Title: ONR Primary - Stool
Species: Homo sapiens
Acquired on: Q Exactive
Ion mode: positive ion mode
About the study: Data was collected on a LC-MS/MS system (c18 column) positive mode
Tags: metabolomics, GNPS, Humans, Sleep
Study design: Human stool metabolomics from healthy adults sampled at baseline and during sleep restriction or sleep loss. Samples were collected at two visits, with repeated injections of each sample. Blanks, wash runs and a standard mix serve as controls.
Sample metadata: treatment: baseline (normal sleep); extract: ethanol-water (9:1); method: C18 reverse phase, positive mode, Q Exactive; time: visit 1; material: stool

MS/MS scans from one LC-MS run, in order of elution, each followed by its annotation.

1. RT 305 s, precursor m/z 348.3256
vs over 70%: 348.3261 [C23H42NO+ precursor]
s 30 to 70%: 91.0542 [C7H7+]
m 10 to 30%: 256.2632 [C16H34NO+ (C7H8 lost)],119.0855 [C9H11+],58.0656 [C3H8N+]
w up to 10%: 95.0855 [C7H11+],69.0701 [C5H9+]
Assignment: Composition C23H42NO+; not identified further. Class: Benzene and substituted derivatives.

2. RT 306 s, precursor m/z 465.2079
vs over 70%: 465.2093 [C22H34NaO9+ precursor],405.1884 [C20H30NaO7+ (C2H4O2 lost)]
s 30 to 70%: 147.1167 [C11H15+],145.1010 [C11H13+],119.0854 [C9H11+]
m 10 to 30%: 345.1667 [C18H26NaO5+ (C4H8O4 lost)],285.1459 [C16H22NaO3+ (C6H12O6 lost)],241.1796 [C14H25O3+],203.1427 [C14H19O+],105.0698 [C8H9+],95.0855 [C7H11+],93.0698 [C7H9+],91.0540 [C7H7+],81.0699 [C6H9+]
Assignment: Likely formula C22H34O9 ([M+Na]+, ion C22H34NaO9+).

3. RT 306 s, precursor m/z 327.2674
vs over 70%: 327.2677 [C23H35O+ precursor],215.1794 [C16H23+ (C7H12O lost)]
s 30 to 70%: 309.2568 [C23H33+ (H2O lost)]
m 10 to 30%: 201.1636 [C15H21+ (C8H14O lost)],161.1325 [C12H17+ (C11H18O lost)],149.1325 [C11H17+ (C12H18O lost)],147.1167 [C11H15+ (C12H20O lost)],107.0854 [C8H11+]
w up to 10%: 213.1635 [C16H21+ (C7H14O lost)],121.1009 [C9H13+],119.0854 [C9H11+],105.0697 [C8H9+],95.0854 [C7H11+],89.0597
Assignment: Composition C23H35O+; not identified further. Class: Steroids and steroid derivatives.

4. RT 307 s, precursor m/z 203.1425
vs over 70%: 203.1430 [C14H19O+ precursor],145.1010 [C11H13+ (C3H6O lost)]
s 30 to 70%: 119.0854 [C9H11+ (C5H8O lost)],117.0697 [C9H9+ (C5H10O lost)],105.0699 [C8H9+ (C6H10O lost)],91.0542 [C7H7+ (C7H12O lost)]
m 10 to 30%: 185.1323 [C14H17+ (H2O lost)],161.1322 [C12H17+ (C2H2O lost)],147.1169 [C11H15+ (C3H4O lost)],147.0805 [C10H11O+ (C4H8 lost)],143.0853 [C11H11+ (C3H8O lost)],133.1009,95.0857 [C7H11+ (C7H8O lost)],93.0697 [C7H9+ (C7H10O lost)]
Assignment: Composition C14H19O+; not identified further. Co-elutes with 2, which gives this ion as a fragment: possibly formed in the source.

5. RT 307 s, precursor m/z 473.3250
vs over 70%: 165.0910 [C10H13O2+]
m 10 to 30%: 236.2362,173.1326 [C13H17+],147.1169 [C11H15+],131.0853 [C10H11+],121.1011 [C9H13+],119.0852 [C9H11+],109.1010 [C8H13+],107.0853 [C8H11+],95.0856 [C7H11+],89.0597,81.0699 [C6H9+]
w up to 10%: 205.1224 [C13H17O2+],93.0699 [C7H9+]
Assignment: Composition C29H45O5+; not identified further. Class: Prenol lipids.

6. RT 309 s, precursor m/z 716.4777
vs over 70%: 241.1796 [C14H25O3+]
m 10 to 30%: 133.0858,89.0597 [C4H9O2+]
w up to 10%: 242.1833,95.0854 [C7H11+],71.0493 [C4H7O+]
Assignment: Likely formula C34H66O14 ([M+NH4]+, ion C34H70NO14+).

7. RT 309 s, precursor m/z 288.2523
vs over 70%: 288.2531 [C16H34NO3+ precursor],116.0704 [C5H10NO2+ (C11H24O lost)]
m 10 to 30%: 102.0548 [C4H8NO2+ (C12H26O lost)]
w up to 10%: 270.2416 [C16H32NO2+ (H2O lost)],229.1333,226.2526 [C15H32N+ (CH2O3 lost)],210.2215 [C14H28N+ (C2H6O3 lost)],106.0863 [C4H12NO2+ (C12H22O lost)],88.0756 [C4H10NO+],73.0285 [C3H5O2+],71.0858 [C5H11+],57.0703 [C4H9+]
Assignment: Likely formula C16H33NO3 ([M+H]+, ion C16H34NO3+). Class: Carboxylic acids and derivatives.

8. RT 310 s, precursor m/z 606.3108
vs over 70%: 229.1580 [C16H21O+],171.1165 [C13H15+]
s 30 to 70%: 374.3058 [C24H40NO2+],289.1786 [C18H25O3+],211.1476 [C16H19+],159.1170 [C12H15+],145.1011 [C11H13+],131.0853 [C10H11+],119.0853 [C9H11+],95.0854 [C7H11+],93.0698 [C7H9+],91.0543 [C7H7+],89.0596 [C4H9O2+],81.0700 [C6H9+]
Assignment: Composition C28H48NO13+; not identified further.

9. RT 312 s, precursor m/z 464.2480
vs over 70%: 147.1167 [C11H15+]
m 10 to 30%: 119.0854 [C9H11+],105.0698 [C8H9+],91.0542 [C7H7+]
w up to 10%: 148.1201,93.0698 [C7H9+],81.0700 [C6H9+],69.0701 [C5H9+],67.0545 [C5H7+]
Assignment: Likely formula C21H34O10 ([M+NH4]+, ion C21H38NO10+). Class: Carboxylic acids and derivatives.

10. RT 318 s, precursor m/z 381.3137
vs over 70%: 381.3149 [C27H41O+ precursor]
s 30 to 70%: 251.1791 [C19H23+ (C8H18O lost)],211.1480 [C16H19+ (C11H22O lost)],171.1377,169.1009 [C13H13+]
m 10 to 30%: 363.3040 [C27H39+ (H2O lost)],209.1324 [C16H17+ (C11H24O lost)],197.1318 [C15H17+ (C12H24O lost)],183.1170 [C14H15+ (C13H26O lost)],159.1171 [C12H15+],155.0854 [C12H11+],109.1012 [C8H13+],95.0856 [C7H11+],81.0699 [C6H9+]
Assignment: Composition C27H41O+; not identified further. Class: Steroids and steroid derivatives.

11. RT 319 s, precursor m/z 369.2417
vs over 70%: 323.2363 [C23H31O+ (CH2O2 lost)],145.1011 [C11H13+]
s 30 to 70%: 369.2421 [C24H33O3+ precursor],351.2316 [C24H31O2+ (H2O lost)]
m 10 to 30%: 333.2207 [C24H29O+ (2 H2O lost)],324.2401,305.2253 [C23H29+ (CH2O2 + H2O lost)],243.1376 [C16H19O2+ (C8H14O lost)],239.1790 [C18H23+ (C6H10O3 lost)],199.1479 [C15H19+ (C9H14O3 lost)],197.1323 [C15H17+ (C9H16O3 lost)],195.1167 [C15H15+ (C9H18O3 lost)],107.0855 [C8H11+],95.0854 [C7H11+]
Assignment: Composition C24H33O3+; not identified further. Class: Steroids and steroid derivatives.

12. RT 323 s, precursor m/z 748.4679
vs over 70%: 171.1378 [C10H19O2+]
m 10 to 30%: 103.0388 [C4H7O3+],89.0596 [C4H9O2+]
w up to 10%: 172.1411,133.0857,87.0440 [C4H7O2+],57.0703 [C4H9+]
Assignment: Likely formula C34H66O16 ([M+NH4]+, ion C34H70NO16+). Class: Carboxylic acids and derivatives.
Candidates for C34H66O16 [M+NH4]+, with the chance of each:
CCCCCCCC(=O)OCCOCCOCCOCCOCCOCCOCCOCCOCCOCCOCCOCCOCC(=O)O, p=46%
other, p=54%

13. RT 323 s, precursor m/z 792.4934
vs over 70%: 171.1378 [C10H19O2+]
m 10 to 30%: 103.0389 [C4H7O3+],89.0597 [C4H9O2+]
w up to 10%: 172.1414,133.0859,87.0441 [C4H7O2+],57.0703 [C4H9+]
Assignment: Likely formula C36H70O17 ([M+NH4]+, ion C36H74NO17+). Class: Carboxylic acids and derivatives.

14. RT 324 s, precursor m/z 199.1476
vs over 70%: 199.1481 [C15H19+ precursor]
m 10 to 30%: 157.1012 [C12H13+ (C3H6 lost)],143.0854 [C11H11+ (C4H8 lost)]
w up to 10%: 184.1243 [C14H16+•],171.1167 [C13H15+ (C2H4 lost)],158.1067,145.1011 [C11H13+ (C4H6 lost)],142.0773,131.0854 [C10H11+ (C5H8 lost)],129.0697 [C10H9+ (C5H10 lost)],119.0854 [C9H11+ (C6H8 lost)],105.0698 [C8H9+ (C7H10 lost)],81.0700 [C6H9+ (C9H10 lost)],69.0701 [C5H9+ (C10H10 lost)]
Assignment: Composition C15H19+; not identified further. Possibly formed in the source.

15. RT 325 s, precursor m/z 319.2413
vs over 70%: 319.2417 [C24H31+ precursor]
m 10 to 30%: 209.1324 [C16H17+ (C8H14 lost)]
w up to 10%: 277.1948 [C21H25+ (C3H6 lost)],263.1791 [C20H23+ (C4H8 lost)],239.1794 [C18H23+ (C6H8 lost)],237.1638 [C18H21+ (C6H10 lost)],225.1637 [C17H21+ (C7H10 lost)],223.1480 [C17H19+ (C7H12 lost)],211.1479 [C16H19+ (C8H12 lost)],195.1167 [C15H15+ (C9H16 lost)],171.1167 [C13H15+ (C11H16 lost)],119.0854 [C9H11+],95.0854 [C7H11+],81.0700 [C6H9+]
Assignment: Composition C24H31+; not identified further.

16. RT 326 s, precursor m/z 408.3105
vs over 70%: 355.2630 [C24H35O2+ (2 H2O + NH3 lost)],309.2570 [C23H33+ (CH9NO4 lost)]
s 30 to 70%: 373.2735 [C24H37O3+ (H2O + NH3 lost)],145.1011 [C11H13+]
m 10 to 30%: 391.2843 [C24H39O4+ (NH3 lost)],337.2518 [C24H33O+ (H9NO3 lost)],215.1793 [C16H23+ (C8H19NO4 lost)],199.1478 [C15H19+],149.1324 [C11H17+],147.1166 [C11H15+],95.0855 [C7H11+]
w up to 10%: 159.1168 [C12H15+],107.0854 [C8H11+],81.0699 [C6H9+]
Assignment: Formula C24H38O4, ion [M+NH4]+. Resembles 12-Ketolithocholic acid (CC(CCC(=O)O)C1CCC2C3CCC4CC(O)CCC4(C)C3CC(=O)C12C) but not peak for peak; possibly an isomer. Belongs to Steroids and steroid derivatives.

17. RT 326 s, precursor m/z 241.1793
vs over 70%: 125.0959 [C8H13O+ (C6H12O2 lost)],99.0440 [C5H7O2+ (C9H18O lost)]
s 30 to 70%: 181.1585 [C12H21O+ (C2H4O2 lost)],107.0853 [C8H11+ (C6H14O3 lost)],95.0854 [C7H11+ (C7H14O3 lost)],81.0700 [C6H9+ (C8H16O3 lost)]
m 10 to 30%: 163.1481 [C12H19+ (C2H6O3 lost)],137.1326 [C10H17+ (C4H8O3 lost)],121.1012 [C9H13+ (C5H12O3 lost)],109.1014 [C8H13+ (C6H12O3 lost)],93.0697 [C7H9+ (C7H16O3 lost)],83.0858 [C6H11+ (C8H14O3 lost)],69.0702 [C5H9+ (C9H16O3 lost)],67.0546 [C5H7+ (C9H18O3 lost)]
Assignment: Likely formula C14H24O3 ([M+H]+, ion C14H25O3+).

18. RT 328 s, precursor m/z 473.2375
vs over 70%: 173.1324 [C13H17+]
s 30 to 70%: 145.1011 [C11H13+],131.0855 [C10H11+],117.0698 [C9H9+]
m 10 to 30%: 119.0854 [C9H11+],105.0698 [C8H9+],95.0855 [C7H11+],93.0699 [C7H9+],91.0541 [C7H7+],79.0544 [C6H7+],67.0545 [C5H7+]
w up to 10%: 174.1358,107.0854 [C8H11+],81.0700 [C6H9+]
Assignment: Likely formula C23H36O10 ([M+H]+, ion C23H37O10+).
Candidates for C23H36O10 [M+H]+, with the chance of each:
C=CCC(CC(CC(CC(CC(C)OC(C)=O)OC(C)=O)OC(C)=O)OC(C)=O)OC(C)=O, p=12%
other, p=88%

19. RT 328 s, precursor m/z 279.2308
vs over 70%: 95.0854 [C7H11+ (C11H20O2 lost)],81.0699 [C6H9+ (C12H22O2 lost)]
s 30 to 70%: 135.1167 [C10H15+ (C8H16O2 lost)],109.1011 [C8H13+ (C10H18O2 lost)],93.0699 [C7H9+ (C11H22O2 lost)],67.0546 [C5H7+]
m 10 to 30%: 204.0435,145.1014 [C11H13+ (C7H18O2 lost)],137.1326 [C10H17+ (C8H14O2 lost)],123.1168 [C9H15+ (C9H16O2 lost)],121.1012 [C9H13+ (C9H18O2 lost)],107.0855 [C8H11+ (C10H20O2 lost)],84.0811,69.0702 [C5H9+]
Assignment: [M+H]+ of FA 18:3, C18H30O2; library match, given at the level the spectrum supports. The chain is known only by its carbons and double bonds. (fatty acid)

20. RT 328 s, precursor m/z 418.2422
vs over 70%: 221.1536 [C14H21O2+ (C6H15NO6 lost)],161.1323 [C12H17+],87.0442 [C4H7O2+],81.0700 [C6H9+]
s 30 to 70%: 381.3165,203.1429 [C14H19O+],175.1482 [C13H19+],159.1168 [C12H15+],121.1007 [C9H13+],119.0857 [C9H11+],109.1013 [C8H13+],95.0854 [C7H11+]
m 10 to 30%: 107.0856 [C8H11+],105.0700 [C8H9+]
Assignment: Likely formula C20H32O8 ([M+NH4]+, ion C20H36NO8+).

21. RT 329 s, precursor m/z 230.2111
vs over 70%: 202.2163 [C12H28NO+ (CO lost)]
s 30 to 70%: 230.2113 [C13H28NO2+ precursor],212.2007 [C13H26NO+ (H2O lost)]
m 10 to 30%: 184.2058 [C12H26N+ (CH2O2 lost)],72.0446 [C3H6NO+ (C10H22O lost)],62.0604 [C2H8NO+ (C11H20O lost)],57.0703 [C4H9+ (C9H19NO2 lost)]
w up to 10%: 203.2197,85.1012 [C6H13+ (C7H15NO2 lost)],71.0858 [C5H11+ (C8H17NO2 lost)]
Assignment: Likely formula C13H27NO2 ([M+H]+, ion C13H28NO2+).

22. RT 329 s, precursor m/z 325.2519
vs over 70%: 325.2520 [C23H33O+ precursor],147.1166 [C11H15+ (C12H18O lost)]
s 30 to 70%: 145.1010 [C11H13+ (C12H20O lost)]
m 10 to 30%: 307.2412 [C23H31+ (H2O lost)],213.1636 [C16H21+ (C7H12O lost)],199.1479 [C15H19+ (C8H14O lost)],161.1323 [C12H17+ (C11H16O lost)],105.0698 [C8H9+]
w up to 10%: 215.1794 [C16H23+ (C7H10O lost)],197.1322 [C15H17+ (C8H16O lost)],165.1273 [C11H17O+ (C12H16 lost)],159.1168 [C12H15+ (C11H18O lost)],119.0854 [C9H11+],107.0854 [C8H11+]
Assignment: Composition C23H33O+; not identified further.

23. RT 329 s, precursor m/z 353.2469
vs over 70%: 353.2472 [C24H33O2+ precursor]
s 30 to 70%: 335.2363 [C24H31O+ (H2O lost)]
m 10 to 30%: 307.2411 [C23H31+ (CH2O2 lost)],211.1479 [C16H19+ (C8H14O2 lost)],199.1479 [C15H19+ (C9H14O2 lost)],147.1166 [C11H15+],145.1009 [C11H13+],119.0854 [C9H11+]
w up to 10%: 317.2258 [C24H29+ (2 H2O lost)],243.1376 [C16H19O2+ (C8H14 lost)],229.1585 [C16H21O+ (C8H12O lost)],169.1010 [C13H13+ (C11H20O2 lost)],157.1011 [C12H13+ (C12H20O2 lost)],143.0853 [C11H11+]
Assignment: Composition C24H33O2+; not identified further. Class: Steroids and steroid derivatives. Possibly formed in the source.

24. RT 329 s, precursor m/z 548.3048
vs over 70%: 173.1323 [C13H17+]
s 30 to 70%: 231.1742 [C16H23O+],213.1635 [C16H21+],157.1011 [C12H13+],131.0853 [C10H11+]
m 10 to 30%: 291.1945 [C18H27O3+],171.1166 [C13H15+],145.1010 [C11H13+],133.1010,119.0855 [C9H11+],117.0698 [C9H9+],93.0697 [C7H9+],85.0648 [C5H9O+],81.0700 [C6H9+]
Assignment: Likely formula C26H42O11 ([M+NH4]+, ion C26H46NO11+).

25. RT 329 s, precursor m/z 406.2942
vs over 70%: 149.1324 [C11H17+]
s 30 to 70%: 107.0855 [C8H11+],93.0698 [C7H9+]
m 10 to 30%: 371.2584 [C24H35O3+ (H2O + NH3 lost)],325.2521 [C23H33O+ (CH7NO3 lost)],209.1537 [C13H21O2+ (C11H19NO2 lost)],147.1167 [C11H15+],121.1011 [C9H13+],81.0700 [C6H9+],79.0543 [C6H7+]
w up to 10%: 353.2466 [C24H33O2+ (2 H2O + NH3 lost)],269.1736,95.0855 [C7H11+],67.0546 [C5H7+]
Assignment: Composition C24H40NO4+; not identified further.

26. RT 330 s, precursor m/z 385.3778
vs over 70%: 367.3681 [C23H47N2O+ (H2O lost)],86.0965 [C5H12N+]
s 30 to 70%: 385.3796 [C23H49N2O2+ precursor],130.0862 [C6H12NO2+],84.0808 [C5H10N+]
m 10 to 30%: 350.3416 [C23H44NO+ (H2O + NH3 lost)],322.3101 [C21H40NO+ (C2H9NO lost)],103.1228 [C5H15N2+]
w up to 10%: 368.3712,95.0854 [C7H11+],69.0702 [C5H9+]
Assignment: Likely formula C23H48N2O2 ([M+H]+, ion C23H49N2O2+). Class: Fatty Acyls.
Candidates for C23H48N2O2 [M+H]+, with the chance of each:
CCCCCCC(O)CCCCCCCCCCC(=O)NCCCCCN (in silico), p=6%
CCCCCCCCC(O)CCCCCCCCC(=O)NCCCCCN (in silico), p=3%
CCCCCCCCCCCC(O)CCCCCC(=O)NCCCCCN (in silico), p=3%
CCCCCCCCCC(O)CCCCCCCC(=O)NCCCCCN (in silico), p=3%
other, p=85%

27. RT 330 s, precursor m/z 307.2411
vs over 70%: 307.2412 [C23H31+ precursor]
m 10 to 30%: 197.1324 [C15H17+ (C8H14 lost)]
w up to 10%: 213.1634 [C16H21+ (C7H10 lost)],211.1477 [C16H19+ (C7H12 lost)],199.1479 [C15H19+ (C8H12 lost)],161.1326 [C12H17+ (C11H14 lost)],159.1169 [C12H15+ (C11H16 lost)],147.1168 [C11H15+ (C12H16 lost)],145.1012 [C11H13+ (C12H18 lost)],109.1011 [C8H13+ (C15H18 lost)],107.0854 [C8H11+],105.0696 [C8H9+],95.0855 [C7H11+],81.0699 [C6H9+]
Assignment: Composition C23H31+; not identified further. Possibly formed in the source.

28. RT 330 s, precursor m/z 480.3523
vs over 70%: 462.3419 [C24H48NO7+ (H2O lost)],206.1022 [C8H16NO5+]
s 30 to 70%: 480.3523 [C24H50NO8+ precursor],444.3313 [C24H46NO6+ (2 H2O lost)],60.0448 [C2H6NO+]
m 10 to 30%: 426.3206 [C24H44NO5+ (3 H2O lost)],342.3000 [C20H40NO3+ (C4H10O5 lost)],324.2892,188.0914 [C8H14NO4+],186.0758 [C8H12NO4+],97.0283 [C5H5O2+],86.0601 [C4H8NO+],84.0444 [C4H6NO+],74.0603 [C3H8NO+]
Assignment: Composition C24H50NO8+; not identified further.

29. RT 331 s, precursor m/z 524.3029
vs over 70%: 165.0909 [C10H13O2+]
s 30 to 70%: 126.0218 [C2H8NO3S+]
m 10 to 30%: 399.2894 [C26H39O3+ (C2H7NO3S lost)],205.1221 [C13H17O2+],203.1064 [C13H15O2+],95.0854 [C7H11+]
w up to 10%: 191.1068 [C12H15O2+],177.0903 [C11H13O2+],149.0960,121.1012 [C9H13+],109.1010 [C8H13+],107.0854 [C8H11+],81.0700 [C6H9+],69.0702 [C5H9+]
Assignment: Level 3: related to the [M+H-H2O]+ ion of Taurolithocholic acid, CC(CCC(O)=NCCS(=O)(=O)O)C1CCC2C3CCC4CC(O)CCC4(C)C3CCC12C, with +C2H2O2 (+58.0055 Da). That gives C28H46NO6S+. The scaffold is a hypothesis.

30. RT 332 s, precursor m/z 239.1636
vs over 70%: 179.1427 [C12H19O+ (C2H4O2 lost)],105.0697 [C8H9+ (C6H14O3 lost)]
s 30 to 70%: 123.0804 [C8H11O+ (C6H12O2 lost)],95.0854 [C7H11+ (C7H12O3 lost)],93.0699 [C7H9+ (C7H14O3 lost)],81.0700 [C6H9+ (C8H14O3 lost)]
m 10 to 30%: 239.1631 [C14H23O3+ precursor],221.1531 [C14H21O2+ (H2O lost)],121.1010 [C9H13+ (C5H10O3 lost)],109.1010 [C8H13+ (C6H10O3 lost)],109.0647 [C7H9O+ (C7H14O2 lost)],89.0596,79.0544 [C6H7+ (C8H16O3 lost)],67.0546 [C5H7+ (C9H16O3 lost)]
Assignment: Likely formula C14H22O3 ([M+H]+, ion C14H23O3+).
